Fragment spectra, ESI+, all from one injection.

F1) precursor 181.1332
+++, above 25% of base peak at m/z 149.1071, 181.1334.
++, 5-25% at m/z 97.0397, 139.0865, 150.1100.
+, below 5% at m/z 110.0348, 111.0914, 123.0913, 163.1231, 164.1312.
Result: Ion formula C10H17N2O+; adduct and structure open. Observed at 1.5 min.

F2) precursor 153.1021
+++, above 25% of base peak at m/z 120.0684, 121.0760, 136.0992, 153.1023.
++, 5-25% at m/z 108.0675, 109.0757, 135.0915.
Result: C8H13N2O+; most likely C8H12N2O as [M+H]+. No structure assigned. Likely class: Diazines. Observed at 2.3 min.

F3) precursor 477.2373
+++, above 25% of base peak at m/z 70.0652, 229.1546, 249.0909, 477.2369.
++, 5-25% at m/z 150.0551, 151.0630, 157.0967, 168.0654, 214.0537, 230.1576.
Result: C20H37N4O7S+; most likely C20H36N4O7S as [M+H]+. No structure assigned. Likely class: Polypeptides. Observed at 1.4 min.

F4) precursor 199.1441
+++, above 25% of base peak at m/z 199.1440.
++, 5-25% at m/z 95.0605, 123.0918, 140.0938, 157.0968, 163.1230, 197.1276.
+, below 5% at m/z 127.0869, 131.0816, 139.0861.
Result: Best ion formula, uncertain: C10H19N2O2+. Observed at 2.3 min.

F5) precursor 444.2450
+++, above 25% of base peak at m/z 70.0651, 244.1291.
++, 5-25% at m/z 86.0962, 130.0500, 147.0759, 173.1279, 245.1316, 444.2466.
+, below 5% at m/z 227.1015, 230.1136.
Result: C19H34N5O7+; most likely C19H33N5O7 as [M+H]+. No structure assigned. Observed at 1.2 min.
Chance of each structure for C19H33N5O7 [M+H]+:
- CCC(C)C(NC(=O)C(N)CO)C(=O)N1CCCC1C(=O)NC(CCC(N)=O)C(=O)O (in silico): 13%
- CC(C)CC(NC(=O)C(N)CO)C(=O)N1CCCC1C(=O)NC(CCC(N)=O)C(=O)O (in silico): 6%
- other: 81%

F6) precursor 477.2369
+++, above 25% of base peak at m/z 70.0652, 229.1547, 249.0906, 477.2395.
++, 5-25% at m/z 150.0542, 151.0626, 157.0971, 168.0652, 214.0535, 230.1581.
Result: C20H37N4O7S+; most likely C20H36N4O7S as [M+H]+. No structure assigned. Likely class: Polypeptides. Observed at 1.4 min.

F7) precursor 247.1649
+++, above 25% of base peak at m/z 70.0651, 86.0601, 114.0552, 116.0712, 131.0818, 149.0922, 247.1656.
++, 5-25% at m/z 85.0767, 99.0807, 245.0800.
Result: C11H23N2O4+; most likely C11H22N2O4 as [M+H]+. No structure assigned. Likely class: Carboxylic acids and derivatives. Observed at 2.1 min.
Chance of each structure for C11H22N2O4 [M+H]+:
- 2-amino-5-[hexanoyl(hydroxy)amino]pentanoic acid, CCCCCC(=O)N(O)CCCC(N)C(=O)O: 19%
- other: 81%

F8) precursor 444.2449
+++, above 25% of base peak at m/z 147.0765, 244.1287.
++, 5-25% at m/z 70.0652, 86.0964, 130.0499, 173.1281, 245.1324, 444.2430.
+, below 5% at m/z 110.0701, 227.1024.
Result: C19H34N5O7+; most likely C19H33N5O7 as [M+H]+. No structure assigned. Observed at 1.2 min.
Chance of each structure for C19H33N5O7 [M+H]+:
- CCC(C)C(NC(=O)C(N)CO)C(=O)N1CCCC1C(=O)NC(CCC(N)=O)C(=O)O (in silico): 13%
- CC(C)CC(NC(=O)C(N)CO)C(=O)N1CCCC1C(=O)NC(CCC(N)=O)C(=O)O (in silico): 6%
- other: 81%

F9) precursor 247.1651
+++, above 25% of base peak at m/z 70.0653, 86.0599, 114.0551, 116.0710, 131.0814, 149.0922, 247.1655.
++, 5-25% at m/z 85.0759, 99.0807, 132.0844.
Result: Ion formula C11H23N2O4+; adduct and structure open. Likely class: Carboxylic acids and derivatives. Observed at 1.8 min.

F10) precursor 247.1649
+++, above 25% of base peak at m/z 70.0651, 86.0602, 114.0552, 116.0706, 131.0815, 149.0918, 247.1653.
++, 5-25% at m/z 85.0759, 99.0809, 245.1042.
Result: C11H23N2O4+; most likely C11H22N2O4 as [M+H]+. No structure assigned. Likely class: Carboxylic acids and derivatives. Observed at 1.8 min.
Chance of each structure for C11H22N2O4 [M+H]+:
- 2-amino-5-[hexanoyl(hydroxy)amino]pentanoic acid, CCCCCC(=O)N(O)CCCC(N)C(=O)O: 19%
- other: 81%

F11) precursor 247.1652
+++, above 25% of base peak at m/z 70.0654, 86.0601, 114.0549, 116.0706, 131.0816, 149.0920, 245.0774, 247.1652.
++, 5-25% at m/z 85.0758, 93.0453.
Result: C11H23N2O4+; most likely C11H22N2O4 as [M+H]+. No structure assigned. Likely class: Carboxylic acids and derivatives. Observed at 2.3 min.
Chance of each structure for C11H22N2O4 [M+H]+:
- 2-amino-5-[hexanoyl(hydroxy)amino]pentanoic acid, CCCCCC(=O)N(O)CCCC(N)C(=O)O: 19%
- other: 81%

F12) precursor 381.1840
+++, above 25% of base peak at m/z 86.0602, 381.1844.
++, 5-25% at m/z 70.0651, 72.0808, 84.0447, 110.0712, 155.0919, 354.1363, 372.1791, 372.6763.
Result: Formula only (level 4): C17H25FN6OS, [M+H]+. Observed at 1.3 min.

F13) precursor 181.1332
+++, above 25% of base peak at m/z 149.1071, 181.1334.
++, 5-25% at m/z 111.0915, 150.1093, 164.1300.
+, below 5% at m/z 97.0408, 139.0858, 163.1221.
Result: C10H17N2O+; most likely C10H16N2O as [M+H]+. No structure assigned. Observed at 1.1 min.

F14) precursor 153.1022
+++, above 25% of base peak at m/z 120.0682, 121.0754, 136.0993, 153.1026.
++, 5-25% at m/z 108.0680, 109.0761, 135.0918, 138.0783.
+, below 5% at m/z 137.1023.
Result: C8H13N2O+; most likely C8H12N2O as [M+H]+. No structure assigned. Likely class: Diazines. Observed at 2.3 min.

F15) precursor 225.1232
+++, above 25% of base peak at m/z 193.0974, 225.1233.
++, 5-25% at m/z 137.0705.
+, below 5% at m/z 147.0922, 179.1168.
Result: C11H17N2O3+; most likely C11H16N2O3 as [M+H]+. No structure assigned. Observed at 1.6 min.

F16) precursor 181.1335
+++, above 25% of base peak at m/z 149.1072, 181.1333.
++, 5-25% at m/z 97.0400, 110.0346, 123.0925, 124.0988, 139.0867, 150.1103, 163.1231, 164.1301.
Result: C10H17N2O+; most likely C10H16N2O as [M+H]+. No structure assigned. Observed at 1.2 min.

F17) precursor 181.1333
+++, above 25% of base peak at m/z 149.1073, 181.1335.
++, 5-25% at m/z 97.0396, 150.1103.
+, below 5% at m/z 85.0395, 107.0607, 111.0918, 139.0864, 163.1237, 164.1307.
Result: Ion formula C10H17N2O+; adduct and structure open. Observed at 1.6 min.

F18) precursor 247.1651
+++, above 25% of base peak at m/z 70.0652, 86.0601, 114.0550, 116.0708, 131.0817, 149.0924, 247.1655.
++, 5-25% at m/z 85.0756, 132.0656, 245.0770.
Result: C11H23N2O4+; most likely C11H22N2O4 as [M+H]+. No structure assigned. Likely class: Carboxylic acids and derivatives. Observed at 2.0 min.
Chance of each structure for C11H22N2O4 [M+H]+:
- 2-amino-5-[hexanoyl(hydroxy)amino]pentanoic acid, CCCCCC(=O)N(O)CCCC(N)C(=O)O: 19%
- other: 81%

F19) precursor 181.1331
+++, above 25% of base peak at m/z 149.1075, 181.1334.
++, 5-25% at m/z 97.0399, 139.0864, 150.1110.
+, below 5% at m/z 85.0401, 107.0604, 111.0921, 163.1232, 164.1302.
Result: Ion formula C10H17N2O+; adduct and structure open. Observed at 1.5 min.

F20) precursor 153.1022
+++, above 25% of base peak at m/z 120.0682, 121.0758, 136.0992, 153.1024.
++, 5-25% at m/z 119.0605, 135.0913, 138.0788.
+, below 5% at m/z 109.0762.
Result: C8H13N2O+; most likely C8H12N2O as [M+H]+. No structure assigned. Observed at 2.3 min.

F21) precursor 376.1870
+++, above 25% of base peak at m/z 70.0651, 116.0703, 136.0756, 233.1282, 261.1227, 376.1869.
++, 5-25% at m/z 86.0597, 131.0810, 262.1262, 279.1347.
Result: C19H26N3O5+; most likely C19H25N3O5 as [M+H]+. No structure assigned. Observed at 1.2 min.
Chance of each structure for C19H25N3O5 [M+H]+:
- Pro-Tyr-Pro, O=C(NC(Cc1ccc(O)cc1)C(=O)N1CCCC1C(=O)O)C1CCCN1: 46%
- Tyr-Pro-Pro, NC(Cc1ccc(O)cc1)C(=O)N1CCCC1C(=O)N1CCCC1C(=O)O: 6%
- other: 48%

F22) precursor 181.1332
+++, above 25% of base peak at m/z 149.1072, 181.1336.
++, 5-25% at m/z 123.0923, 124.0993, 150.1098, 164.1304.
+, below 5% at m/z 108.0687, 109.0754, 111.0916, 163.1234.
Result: C10H17N2O+; most likely C10H16N2O as [M+H]+. No structure assigned. Observed at 1.2 min.

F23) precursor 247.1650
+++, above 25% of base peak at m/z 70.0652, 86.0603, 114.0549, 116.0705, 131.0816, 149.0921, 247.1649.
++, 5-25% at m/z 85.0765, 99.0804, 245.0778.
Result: C11H23N2O4+; most likely C11H22N2O4 as [M+H]+. No structure assigned. Likely class: Carboxylic acids and derivatives. Observed at 2.5 min.
Chance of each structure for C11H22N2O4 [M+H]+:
- 2-amino-5-[hexanoyl(hydroxy)amino]pentanoic acid, CCCCCC(=O)N(O)CCCC(N)C(=O)O: 19%
- other: 81%

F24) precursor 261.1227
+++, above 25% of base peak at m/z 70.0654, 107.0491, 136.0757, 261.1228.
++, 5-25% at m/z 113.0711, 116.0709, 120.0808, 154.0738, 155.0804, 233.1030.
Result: C14H16N2O3, [M+H]+: cyclo(tyrosyl-prolyl) or an isomer (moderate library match). O=C1C(Cc2ccc(O)cc2)N=C(O)C2CCCN12. Belongs to Organic acids and derivatives / Carboxylic acids and derivatives. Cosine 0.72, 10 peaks. Observed at 1.8 min.

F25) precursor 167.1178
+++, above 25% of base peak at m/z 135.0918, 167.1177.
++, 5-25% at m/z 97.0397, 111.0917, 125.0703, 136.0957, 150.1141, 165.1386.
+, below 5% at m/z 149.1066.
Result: C9H15N2O+; most likely C9H14N2O as [M+H]+. No structure assigned. Observed at 1.2 min.

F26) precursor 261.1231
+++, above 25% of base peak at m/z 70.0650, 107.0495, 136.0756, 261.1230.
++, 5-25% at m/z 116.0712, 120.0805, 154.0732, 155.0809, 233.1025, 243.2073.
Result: Level 3: C14H16N2O3 | [M+H]+ | cyclo(tyrosyl-prolyl) or isomer | O=C1C(Cc2ccc(O)cc2)N=C(O)C2CCCN12. Compound class: Organic acids and derivatives > Carboxylic acids and derivatives. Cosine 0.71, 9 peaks. Observed at 1.8 min.

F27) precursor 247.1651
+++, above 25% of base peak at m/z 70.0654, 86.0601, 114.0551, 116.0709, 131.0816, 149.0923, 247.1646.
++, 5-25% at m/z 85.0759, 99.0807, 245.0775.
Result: C11H23N2O4+; most likely C11H22N2O4 as [M+H]+. No structure assigned. Likely class: Carboxylic acids and derivatives. Observed at 2.0 min.
Chance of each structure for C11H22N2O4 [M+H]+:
- 2-amino-5-[hexanoyl(hydroxy)amino]pentanoic acid, CCCCCC(=O)N(O)CCCC(N)C(=O)O: 19%
- other: 81%

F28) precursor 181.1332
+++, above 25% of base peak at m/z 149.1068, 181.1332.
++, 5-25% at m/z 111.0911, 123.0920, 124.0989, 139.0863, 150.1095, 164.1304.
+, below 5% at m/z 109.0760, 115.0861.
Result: C10H17N2O+; most likely C10H16N2O as [M+H]+. No structure assigned. Observed at 1.2 min.

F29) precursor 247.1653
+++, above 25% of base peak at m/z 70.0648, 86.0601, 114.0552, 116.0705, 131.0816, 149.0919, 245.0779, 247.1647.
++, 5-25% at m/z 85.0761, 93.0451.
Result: C11H23N2O4+; most likely C11H22N2O4 as [M+H]+. No structure assigned. Likely class: Carboxylic acids and derivatives. Observed at 2.3 min.
Chance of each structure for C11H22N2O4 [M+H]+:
- 2-amino-5-[hexanoyl(hydroxy)amino]pentanoic acid, CCCCCC(=O)N(O)CCCC(N)C(=O)O: 19%
- other: 81%

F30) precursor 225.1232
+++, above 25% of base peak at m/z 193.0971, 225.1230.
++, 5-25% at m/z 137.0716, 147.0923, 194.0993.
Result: C11H17N2O3+; most likely C11H16N2O3 as [M+H]+. No structure assigned. Observed at 1.6 min.

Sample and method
Organism: Burkholderia cenocepacia
MS platform: impact II
Extract: C18 SPE
Genotype: wild type
Strain: K56-2
Medium: M9 minimal medium
Method: positive mode, impact II
Dataset: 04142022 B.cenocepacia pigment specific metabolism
Keywords: Burkholderia cenocepacia, pyomelanin, biotransformation, methylthiolation, SCFM2
MassIVE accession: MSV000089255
